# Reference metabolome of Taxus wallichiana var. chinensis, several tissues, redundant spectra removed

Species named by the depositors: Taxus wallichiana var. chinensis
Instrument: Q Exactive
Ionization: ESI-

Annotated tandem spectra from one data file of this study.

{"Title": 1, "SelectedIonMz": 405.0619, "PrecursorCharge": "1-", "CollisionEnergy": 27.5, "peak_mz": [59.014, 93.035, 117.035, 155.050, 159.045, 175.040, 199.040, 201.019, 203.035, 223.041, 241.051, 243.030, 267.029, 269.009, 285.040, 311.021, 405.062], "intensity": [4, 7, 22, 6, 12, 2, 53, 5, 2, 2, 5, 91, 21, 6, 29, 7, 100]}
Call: Likely formula C22H14O8 ([M-H]-, ion C22H13O8-). Confidence 0.97.
Annotated peaks: 405.062: precursor | 285.040: C15H9O6- | 243.030: C13H7O5- | 241.051: C14H9O4- | 199.040: C12H7O3- | 159.045: C10H7O2- | 155.050: C11H7O- | 117.035: C8H5O- | 93.035: C6H5O- | 59.014: C2H3O2-

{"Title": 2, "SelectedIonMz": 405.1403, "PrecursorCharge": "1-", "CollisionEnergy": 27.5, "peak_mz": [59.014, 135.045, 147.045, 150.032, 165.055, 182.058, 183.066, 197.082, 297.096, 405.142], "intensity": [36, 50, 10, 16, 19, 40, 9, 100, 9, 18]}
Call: Composition C17H25O11-; not identified further. Confidence 0.99.
Annotated peaks: 405.142: precursor | 197.082: C10H13O4- | 183.066: C9H11O4- | 182.058: C9H10O4-• | 165.055: C9H9O3- | 150.032: C8H6O3-• | 147.045: C9H7O2- | 135.045: C8H7O2- | 59.014: C2H3O2-

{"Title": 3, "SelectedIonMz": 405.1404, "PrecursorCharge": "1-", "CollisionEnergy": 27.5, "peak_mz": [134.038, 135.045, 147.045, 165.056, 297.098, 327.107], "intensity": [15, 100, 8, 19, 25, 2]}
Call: Composition C17H25O11-; not identified further. Confidence 0.99.
Annotated peaks: 297.098: C14H17O7- | 165.056: C9H9O3- | 147.045: C9H7O2- | 135.045: C8H7O2- | 134.038: C8H6O2-•
